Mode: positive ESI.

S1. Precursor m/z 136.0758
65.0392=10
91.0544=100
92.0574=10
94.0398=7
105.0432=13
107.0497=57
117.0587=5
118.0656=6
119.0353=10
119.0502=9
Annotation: The ion is C8H10NO+. Possibly formed in the source. Confidence 1.00. Retention 0.4 min.
Annotated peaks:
  65.0392 C5H5+ (C3H5NO lost)
  91.0544 C7H7+ (CH3NO lost)
  107.0497 C7H7O+ (CH3N lost)
  118.0656 C8H8N+ (H2O lost)
  119.0502 C8H7O+ (NH3 lost)

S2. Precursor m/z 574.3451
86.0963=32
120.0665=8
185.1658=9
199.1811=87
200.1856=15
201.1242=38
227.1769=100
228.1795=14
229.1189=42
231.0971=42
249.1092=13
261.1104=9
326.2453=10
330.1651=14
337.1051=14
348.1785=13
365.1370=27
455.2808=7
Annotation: C26H48N5O9+; most likely C26H47N5O9 as [M+H]+. No structure assigned. Class: Polypeptides. Confidence 0.98. Retention 2.9 min.
Annotated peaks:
  86.0963 C5H12N+
  120.0665 C4H10NO3+
  185.1658 C10H21N2O+
  199.1811 C11H23N2O+
  201.1242 C9H17N2O3+
  227.1769 C12H23N2O2+
  229.1189 C10H17N2O4+
  231.0971 C9H15N2O5+
  249.1092 C9H17N2O6+
  326.2453 C17H32N3O3+
  330.1651 C14H24N3O6+

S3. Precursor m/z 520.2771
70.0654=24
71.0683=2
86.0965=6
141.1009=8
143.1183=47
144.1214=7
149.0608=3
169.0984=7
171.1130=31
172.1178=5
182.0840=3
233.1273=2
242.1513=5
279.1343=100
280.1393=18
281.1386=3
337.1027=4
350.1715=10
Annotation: C25H38N5O7+; most likely C25H37N5O7 as [M+H]+. No structure assigned. Class: Polypeptides. Confidence 0.96. Retention 3.0 min.
Annotated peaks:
  70.0654 C4H8N+
  86.0965 C5H12N+
  143.1183 C7H15N2O+
  169.0984 C8H13N2O2+
  171.1130 C8H15N2O2+
  242.1513 C11H20N3O3+
  279.1343 C14H19N2O4+
  337.1027 C15H17N2O7+ (C10H21N3 lost)
  350.1715 C17H24N3O5+ (C8H14N2O2 lost)

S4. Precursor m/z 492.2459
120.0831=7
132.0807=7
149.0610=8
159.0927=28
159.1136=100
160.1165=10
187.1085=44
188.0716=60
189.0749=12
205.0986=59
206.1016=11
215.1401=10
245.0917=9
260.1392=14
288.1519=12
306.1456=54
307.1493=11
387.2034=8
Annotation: C23H34N5O7+; most likely C23H33N5O7 as [M+H]+. No structure assigned. Confidence 0.97. Retention 3.1 min.
Annotated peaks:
  132.0807 C9H10N+
  159.0927 C10H11N2+
  159.1136 C7H15N2O2+
  187.1085 C8H15N2O3+
  188.0716 C11H10NO2+
  205.0986 C11H13N2O2+
  215.1401 C10H19N2O3+
  245.0917 C13H13N2O3+
  260.1392 C14H18N3O2+
  288.1519 C7H22N5O7+
  306.1456 C15H20N3O4+ (C8H14N2O3 lost)
  387.2034 C20H27N4O4+ (C3H7NO3 lost)
Possible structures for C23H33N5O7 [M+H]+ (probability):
  CC(C)C(NC(=O)C(N)CO)C(=O)NC(C(=O)NC(Cc1c[nH]c2ccccc12)C(=O)O)C(C)O (in silico): 0.18
  not listed: 0.82

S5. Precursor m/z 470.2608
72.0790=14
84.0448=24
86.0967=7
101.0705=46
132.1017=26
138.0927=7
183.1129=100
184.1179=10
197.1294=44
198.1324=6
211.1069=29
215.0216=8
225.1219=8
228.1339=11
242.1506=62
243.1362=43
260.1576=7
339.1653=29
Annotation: C21H36N5O7+; most likely C21H35N5O7 as [M+H]+. No structure assigned. Class: Polypeptides. Confidence 0.94. Retention 3.3 min.
Annotated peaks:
  84.0448 C4H6NO+
  86.0967 C5H12N+
  101.0705 C4H9N2O+
  132.1017 C6H14NO2+
  183.1129 C9H15N2O2+
  197.1294 C10H17N2O2+
  228.1339 C10H18N3O3+
  242.1506 C11H20N3O3+
  243.1362 C14H17N3O+•
  339.1653 C15H23N4O5+ (C6H13NO2 lost)

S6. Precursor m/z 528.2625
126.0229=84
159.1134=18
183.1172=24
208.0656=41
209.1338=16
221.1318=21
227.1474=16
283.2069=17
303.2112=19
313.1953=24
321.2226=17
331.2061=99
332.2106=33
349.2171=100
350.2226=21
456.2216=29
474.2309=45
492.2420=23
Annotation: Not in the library, but it fragments like a known compound (CC(CCC(=O)NCCS(=O)(=O)O)C1CCC2C3C(O)CC4CC(=O)CCC4(C)C3CC(O)C12C) offset by +13.9793 = +O -H2. That gives C26H41NO8S ([M+H]+). The link is tentative. Retention 3.4 min.
Annotated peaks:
  126.0229 C2H8NO3S+
  183.1172 C14H15+
  209.1338 C16H17+
  227.1474 C13H23OS+
  283.2069 C20H27O+
  331.2061 C24H27O+ (C2H15NO7S lost)
  349.2171 C24H29O2+ (C2H13NO6S lost)
  474.2309 C26H36NO5S+ (3 H2O lost)
  492.2420 C26H38NO6S+ (2 H2O lost)

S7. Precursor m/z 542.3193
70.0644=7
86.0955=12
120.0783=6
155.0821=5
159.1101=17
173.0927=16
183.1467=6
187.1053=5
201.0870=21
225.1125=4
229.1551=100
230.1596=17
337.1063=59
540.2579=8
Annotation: C25H44N5O8+; most likely C25H43N5O8 as [M+H]+. No structure assigned. Class: Polypeptides. Confidence 0.94. Retention 3.4 min.
Annotated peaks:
  70.0644 C4H8N+
  155.0821 C7H11N2O2+
  173.0927 C7H13N2O3+
  201.0870 C8H13N2O4+
  229.1551 C11H21N2O3+

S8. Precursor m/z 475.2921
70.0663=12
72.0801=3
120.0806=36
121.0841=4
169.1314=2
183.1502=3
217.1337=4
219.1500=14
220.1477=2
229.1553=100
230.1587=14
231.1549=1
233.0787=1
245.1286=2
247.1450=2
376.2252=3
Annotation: C25H39N4O5+; most likely C25H38N4O5 as [M+H]+. No structure assigned. Confidence 1.00. Retention 3.7 min.
Annotated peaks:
  120.0806 C8H10N+
  219.1500 C13H19N2O+
  229.1553 C11H21N2O3+
Possible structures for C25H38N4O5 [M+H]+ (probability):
  CCC(C)C(NC(=O)C1CCCN1C(=O)C(Cc1ccccc1)NC(=O)C(N)C(C)C)C(=O)O (in silico): 0.12
  CC(C)CC(NC(=O)C1CCCN1C(=O)C(Cc1ccccc1)NC(=O)C(N)C(C)C)C(=O)O (in silico): 0.05
  not listed: 0.83

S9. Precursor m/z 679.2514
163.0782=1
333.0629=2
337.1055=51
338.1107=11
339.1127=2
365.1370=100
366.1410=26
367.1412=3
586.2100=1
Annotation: The ion is best explained as C25H48N2O15PS+. Retention 3.8 min.

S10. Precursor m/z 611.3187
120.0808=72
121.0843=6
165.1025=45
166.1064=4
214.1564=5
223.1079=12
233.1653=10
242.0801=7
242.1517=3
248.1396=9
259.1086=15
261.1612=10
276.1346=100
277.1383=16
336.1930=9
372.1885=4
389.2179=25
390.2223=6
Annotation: C31H43N6O7+; most likely C31H42N6O7 as [M+H]+. No structure assigned. Class: Polypeptides. Confidence 0.98. Retention 3.9 min.
Annotated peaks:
  120.0808 C8H10N+
  165.1025 C9H13N2O+
  223.1079 C11H15N2O3+
  233.1653 C14H21N2O+
  248.1396 C13H18N3O2+
  259.1086 C14H15N2O3+
  261.1612 C15H21N2O2+
  276.1346 C14H18N3O3+
  336.1930 C17H26N3O4+
  372.1885 C15H26N5O6+
  389.2179 C20H29N4O4+
Possible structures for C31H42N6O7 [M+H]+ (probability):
  CC(C)CC(NC(=O)C(CCC(N)=O)NC(=O)C(N)Cc1ccccc1)C(=O)NC(Cc1ccccc1)C(=O)NCC(=O)O (in silico): 0.11
  not listed: 0.89

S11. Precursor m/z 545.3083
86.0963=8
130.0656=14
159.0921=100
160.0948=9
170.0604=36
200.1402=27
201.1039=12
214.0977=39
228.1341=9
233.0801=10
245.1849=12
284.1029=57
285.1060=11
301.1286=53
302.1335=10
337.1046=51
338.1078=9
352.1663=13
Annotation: C27H41N6O6+; most likely C27H40N6O6 as [M+H]+. No structure assigned. Class: Polypeptides. Confidence 0.99. Retention 4.0 min.
Annotated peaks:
  86.0963 C5H12N+
  130.0656 C9H8N+
  159.0921 C10H11N2+
  170.0604 C11H8NO+
  200.1402 C9H18N3O2+
  214.0977 C12H12N3O+
  228.1341 C10H18N3O3+
  284.1029 C15H14N3O3+
  301.1286 C15H17N4O3+
  352.1663 C20H22N3O3+ (C7H19N3O3 lost)

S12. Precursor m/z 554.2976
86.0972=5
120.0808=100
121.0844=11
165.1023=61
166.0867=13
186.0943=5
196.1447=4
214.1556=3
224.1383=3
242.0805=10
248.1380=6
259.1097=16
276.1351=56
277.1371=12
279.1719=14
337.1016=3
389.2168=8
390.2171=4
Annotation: C29H40N5O6+; most likely C29H39N5O6 as [M+H]+. No structure assigned. Class: Polypeptides. Confidence 0.99. Retention 4.0 min.
Annotated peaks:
  86.0972 C5H12N+
  120.0808 C8H10N+
  165.1023 C9H13N2O+
  166.0867 C9H12NO2+
  196.1447 C10H18N3O+
  242.0805 C14H12NO3+
  259.1097 C17H13N3+•
  276.1351 C14H18N3O3+
  279.1719 C15H23N2O3+
  389.2168 C20H29N4O4+ (C9H11NO2 lost)
Possible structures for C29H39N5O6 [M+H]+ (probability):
  CC(C)CC(NC(=O)C(CCC(N)=O)NC(=O)C(N)Cc1ccccc1)C(=O)NC(Cc1ccccc1)C(=O)O (in silico): 0.11
  CCC(C)C(NC(=O)C(CCC(N)=O)NC(=O)C(N)Cc1ccccc1)C(=O)NC(Cc1ccccc1)C(=O)O (in silico): 0.06
  not listed: 0.83

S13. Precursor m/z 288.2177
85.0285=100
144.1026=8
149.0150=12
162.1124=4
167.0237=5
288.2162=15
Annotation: The ion is C15H30NO4+. Class: Fatty Acyls. Confidence 1.00. Retention 4.2 min.
Annotated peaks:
  85.0285 C4H5O2+
  144.1026 C7H14NO2+ (C8H16O2 lost)
  162.1124 C7H16NO3+ (C8H14O lost)
  288.2162 C15H30NO4+ (precursor)

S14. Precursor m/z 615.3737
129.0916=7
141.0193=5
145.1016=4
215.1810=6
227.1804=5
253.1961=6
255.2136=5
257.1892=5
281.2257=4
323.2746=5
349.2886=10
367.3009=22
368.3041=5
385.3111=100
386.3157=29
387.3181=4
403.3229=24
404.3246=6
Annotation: C32H55O11+; most likely C32H54O11 as [M+H]+. No structure assigned. Class: Steroids and steroid derivatives. Confidence 0.93. Retention 4.7 min.
Annotated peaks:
  129.0916 C7H13O2+
  141.0193 C6H5O4+
  145.1016 C11H13+
  215.1810 C16H23+
  227.1804 C17H23+
  253.1961 C19H25+
  257.1892 C18H25O+
  323.2746 C24H35+
  385.3111 C26H41O2+
  403.3229 C26H43O3+

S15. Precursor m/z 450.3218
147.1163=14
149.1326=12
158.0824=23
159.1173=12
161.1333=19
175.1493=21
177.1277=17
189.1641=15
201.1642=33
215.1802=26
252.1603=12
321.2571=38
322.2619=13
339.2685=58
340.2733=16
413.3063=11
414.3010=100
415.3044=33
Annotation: [M+H]+ of C26H43NO5: glycodeoxycholic acid, CC(CCC(=O)NCC(=O)O)C1CCC2C3CCC4CC(O)CCC4(C)C3CC(O)C12C, or an isomer much like it. Class: Steroids and steroid derivatives. Confidence 0.98. Retention 5.3 min.
Annotated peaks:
  147.1163 C11H15+
  149.1326 C11H17+
  158.0824 C7H12NO3+
  159.1173 C12H15+
  161.1333 C12H17+
  175.1493 C13H19+
  177.1277 C12H17O+
  189.1641 C14H21+
  201.1642 C15H21+
  215.1802 C16H23+
  252.1603 C14H22NO3+ (C12H22O2 lost)
  321.2571 C24H33+ (C2H11NO5 lost)
  339.2685 C24H35O+ (C2H9NO4 lost)
  414.3010 C26H40NO3+ (2 H2O lost)
Possible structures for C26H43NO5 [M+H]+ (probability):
  glycodeoxycholic acid, CC(CCC(=O)NCC(=O)O)C1CCC2C3CCC4CC(O)CCC4(C)C3CC(O)C12C: 0.48
  Glycoursodeoxycholic acid, CC(CCC(=O)NCC(=O)O)C1CCC2C3C(O)CC4CC(O)CCC4(C)C3CCC12C: 0.11
  Glycohyodeoxycholic acid, CC(CCC(=O)NCC(=O)O)C1CCC2C3CC(O)C4CC(O)CCC4(C)C3CCC12C: 0.05
  not listed: 0.36

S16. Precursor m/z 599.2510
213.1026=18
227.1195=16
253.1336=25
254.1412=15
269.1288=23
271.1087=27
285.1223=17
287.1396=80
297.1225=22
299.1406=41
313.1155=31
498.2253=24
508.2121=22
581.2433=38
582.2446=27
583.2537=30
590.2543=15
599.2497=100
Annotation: C33H35N4O7+; most likely C33H34N4O7 as [M+H]+. No structure assigned. Class: Tetrapyrroles and derivatives. Confidence 0.93. Retention 5.4 min.
Annotated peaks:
  213.1026 C13H13N2O+
  227.1195 C14H15N2O+
  253.1336 C16H17N2O+
  254.1412 C16H18N2O+•
  269.1288 C16H17N2O2+
  271.1087 C15H15N2O3+
  285.1223 C16H17N2O3+
  287.1396 C16H19N2O3+
  297.1225 C17H17N2O3+
  299.1406 C17H19N2O3+
  313.1155 C12H17N4O6+
  508.2121 C32H30NO5+ (CH5N3O2 lost)
  581.2433 C33H33N4O6+ (H2O lost)
  599.2497 C33H35N4O7+ (precursor)
Possible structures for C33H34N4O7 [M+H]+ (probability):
  C=CC1=C(C)C(=Cc2[nH]c(C(=O)c3[nH]c(C=C4NC(=O)C(C)=C4C=C)c(C)c3CCC(=O)O)c(CCC(=O)O)c2C)NC1=O: 0.11
  C=CC1=C(C)C(=Cc2[nH]c(C=c3[nH]c(=CC4=NC(=O)C(C)=C4C4CO4)c(C)c3CCC(=O)O)c(CCC(=O)O)c2C)NC1=O (in silico): 0.03
  not listed: 0.86

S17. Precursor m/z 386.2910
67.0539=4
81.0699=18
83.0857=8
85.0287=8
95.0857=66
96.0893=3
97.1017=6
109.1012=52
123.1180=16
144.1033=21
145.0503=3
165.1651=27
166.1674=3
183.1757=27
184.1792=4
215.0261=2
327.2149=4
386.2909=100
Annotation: The ion is C21H40NO5+. Confidence 1.00. Retention 5.5 min.
Annotated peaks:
  67.0539 C5H7+
  81.0699 C6H9+
  83.0857 C6H11+
  85.0287 C4H5O2+
  95.0857 C7H11+
  97.1017 C7H13+
  109.1012 C8H13+
  123.1180 C9H15+
  145.0503 C6H9O4+
  386.2909 C21H40NO5+ (precursor)

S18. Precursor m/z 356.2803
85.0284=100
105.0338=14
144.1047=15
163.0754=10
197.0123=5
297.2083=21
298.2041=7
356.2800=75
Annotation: The ion is C20H38NO4+. Class: Fatty Acyls. Confidence 1.00. Retention 5.6 min.
Annotated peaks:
  85.0284 C4H5O2+
  105.0338 C7H5O+
  163.0754 C10H11O2+ (C10H27NO2 lost)
  356.2800 C20H38NO4+ (precursor)

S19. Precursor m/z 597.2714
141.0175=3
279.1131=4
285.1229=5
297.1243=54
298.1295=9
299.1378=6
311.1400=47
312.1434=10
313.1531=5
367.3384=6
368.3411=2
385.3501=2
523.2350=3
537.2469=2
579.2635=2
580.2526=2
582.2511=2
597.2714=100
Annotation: C34H37N4O6+; most likely C34H36N4O6 as [M+H]+. No structure assigned. Class: Tetrapyrroles and derivatives. Confidence 0.90. Retention 5.8 min.
Annotated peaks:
  279.1131 C17H15N2O2+
  285.1229 C16H17N2O3+
  297.1243 C17H17N2O3+
  299.1378 C17H19N2O3+
  311.1400 C18H19N2O3+
  523.2350 C31H31N4O4+ (C3H6O2 lost)
  597.2714 C34H37N4O6+ (precursor)
Possible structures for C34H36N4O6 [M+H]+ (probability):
  C=CC1=C(C)C(C=c2[nH]c(=Cc3[nH]c(C=C4NC(=O)C(C)=C4C=C)c(C)c3CCC(=O)O)c(CCC(=O)OC)c2C)=NC1=O (in silico): 0.05
  C=CC1=C(C)C(C=c2[nH]c(=Cc3[nH]c(C=C4NC(=O)C(C)=C4C=C)c(C)c3CCC(=O)OC)c(CCC(=O)O)c2C)=NC1=O (in silico): 0.05
  not listed: 0.90

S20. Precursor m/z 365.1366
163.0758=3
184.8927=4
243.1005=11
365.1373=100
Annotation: The ion is C20H22NaO5+. Confidence 0.90. Retention 8.7 min.
Annotated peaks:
  163.0758 C10H11O2+
  365.1373 C20H22NaO5+ (precursor)

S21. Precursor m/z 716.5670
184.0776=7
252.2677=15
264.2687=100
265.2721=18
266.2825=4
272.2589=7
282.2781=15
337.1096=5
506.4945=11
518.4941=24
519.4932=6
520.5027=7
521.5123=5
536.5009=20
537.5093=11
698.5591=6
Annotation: HexCer 34:1;O3, C40H77NO9, [M+H]+ (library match). (hexosylceramide). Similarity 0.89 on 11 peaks. Retention 9.8 min.
Annotated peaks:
  252.2677 C17H34N+
  264.2687 C18H34N+
  272.2589 C16H34NO2+
  282.2781 C18H36NO+
  506.4945 C33H64NO2+
  698.5591 C40H76NO8+ (H2O lost)

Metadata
Organism or sample type: Homo sapiens
Mass spectrometer: maXis
Preparation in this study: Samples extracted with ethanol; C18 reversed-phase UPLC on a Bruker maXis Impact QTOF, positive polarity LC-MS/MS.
Material: feces
Method: C18 RP-UPLC maXis Impact positive mode
Clinical group: healthy late preterm infant
Tags: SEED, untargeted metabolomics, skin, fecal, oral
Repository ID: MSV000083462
